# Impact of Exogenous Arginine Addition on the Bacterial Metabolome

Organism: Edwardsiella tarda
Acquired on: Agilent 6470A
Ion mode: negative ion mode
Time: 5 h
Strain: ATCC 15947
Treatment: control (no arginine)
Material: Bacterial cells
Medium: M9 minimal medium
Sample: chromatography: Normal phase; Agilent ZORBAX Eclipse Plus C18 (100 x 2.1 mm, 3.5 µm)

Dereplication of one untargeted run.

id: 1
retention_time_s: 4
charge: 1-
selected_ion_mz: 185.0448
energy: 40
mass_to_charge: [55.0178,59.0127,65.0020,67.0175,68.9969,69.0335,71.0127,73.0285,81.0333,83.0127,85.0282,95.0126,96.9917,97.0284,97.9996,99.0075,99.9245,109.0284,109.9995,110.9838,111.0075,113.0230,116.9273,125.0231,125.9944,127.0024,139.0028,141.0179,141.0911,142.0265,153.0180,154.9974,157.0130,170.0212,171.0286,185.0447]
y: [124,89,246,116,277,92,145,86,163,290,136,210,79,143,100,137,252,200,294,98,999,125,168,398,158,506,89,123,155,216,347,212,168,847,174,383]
ann: ["C3H3O-","C2H3O2-","C4HO-","C4H3O-","C3HO2-","C4H5O-","C3H3O2-","C3H5O2-","C5H5O-","C4H3O2-","C4H5O2-","C5H3O2- (loss of C3H6O3)","C4HO3- (loss of C4H8O2)","C5H5O2- (loss of C3H4O3)",null,"C4H3O3- (loss of C4H6O2)",null,"C6H5O2- (loss of C2H4O3)",null,null,"C5H3O3- (loss of C3H6O2)","C5H5O3- (loss of C3H4O2)",null,"C6H5O3- (loss of C2H4O2)",null,"C5H3O4- (loss of C3H6O)",null,"C6H5O4- (loss of C2H4O)",null,"C6H6O4-•","C7H5O4- (loss of CH4O)",null,"C6H5O5- (loss of C2H4)","C7H6O5-•","C7H7O5- (loss of CH2)","precursor"]
ID: Best ion formula, uncertain: C8H9O5-. (p = 0.77)

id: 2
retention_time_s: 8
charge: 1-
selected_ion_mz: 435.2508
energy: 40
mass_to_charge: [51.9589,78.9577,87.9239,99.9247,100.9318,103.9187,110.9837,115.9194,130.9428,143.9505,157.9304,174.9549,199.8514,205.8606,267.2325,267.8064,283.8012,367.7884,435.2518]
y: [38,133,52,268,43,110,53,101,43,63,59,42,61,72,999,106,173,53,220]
ann: [null,"O3P-",null,null,null,null,"CH4O4P-",null,null,null,null,null,null,null,"C17H31O2-",null,null,null,"precursor"]
ID: Ion C21H40O7P-, likely [M-H]- of C21H41O7P; structure open. Likely class: Glycerophospholipids. (p = 0.95).
Chance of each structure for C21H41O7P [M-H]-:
- CCCCCCCC=CCCCCCCCC(=O)OCC(O)COP(=O)(O)OC (in silico) (16%)
- none of these (84%)

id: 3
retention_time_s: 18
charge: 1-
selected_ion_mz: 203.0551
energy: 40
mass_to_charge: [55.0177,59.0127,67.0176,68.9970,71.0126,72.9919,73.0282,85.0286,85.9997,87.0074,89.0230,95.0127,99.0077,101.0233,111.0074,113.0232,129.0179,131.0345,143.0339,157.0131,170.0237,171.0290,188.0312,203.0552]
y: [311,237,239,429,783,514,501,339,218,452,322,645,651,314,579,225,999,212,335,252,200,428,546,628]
ann: ["C3H3O-","C2H3O2-","C4H3O-","C3HO2-","C3H3O2-","C2HO3-","C3H5O2-","C4H5O2-",null,"C3H3O3-","C3H5O3-","C5H3O2-","C4H3O3-","C4H5O3-","C5H3O3- (loss of C3H8O3)","C5H5O3- (loss of C3H6O3)","C5H5O4- (loss of C3H6O2)","C5H7O4- (loss of C3H4O2)","C6H7O4- (loss of C2H4O2)","C6H5O5- (loss of C2H6O)",null,"C7H7O5- (loss of CH4O)","C7H8O6-•","precursor"]
ID: Best ion formula, uncertain: C8H11O6-. (p = 0.88)

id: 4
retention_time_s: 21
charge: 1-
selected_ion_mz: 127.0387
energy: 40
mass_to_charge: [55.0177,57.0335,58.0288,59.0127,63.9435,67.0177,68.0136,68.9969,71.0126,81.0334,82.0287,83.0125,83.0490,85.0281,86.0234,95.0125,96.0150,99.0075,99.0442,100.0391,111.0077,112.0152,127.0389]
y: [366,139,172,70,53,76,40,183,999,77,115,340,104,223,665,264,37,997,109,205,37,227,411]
ann: ["C3H3O- (loss of C3H4O2)","C3H5O- (loss of C3H2O2)",null,"C2H3O2- (loss of C4H4O)",null,"C4H3O- (loss of C2H4O2)",null,"C3HO2- (loss of C3H6O)","C3H3O2- (loss of C3H4O)","C5H5O- (loss of CH2O2)",null,"C4H3O2- (loss of C2H4O)","C5H7O- (loss of CO2)","C4H5O2- (loss of C2H2O)",null,"C5H3O2- (loss of CH4O)",null,"C4H3O3- (loss of C2H4)","C5H7O2- (loss of CO)",null,null,"C5H4O3-•","precursor"]
ID: The ion is C6H7O3-. (p = 0.91)

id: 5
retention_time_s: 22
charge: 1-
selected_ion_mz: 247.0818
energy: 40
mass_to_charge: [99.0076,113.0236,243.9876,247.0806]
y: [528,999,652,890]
ann: ["C4H3O3-","C5H5O3-",null,"precursor"]
ID: The ion is C10H15O7-. (p = 0.93)
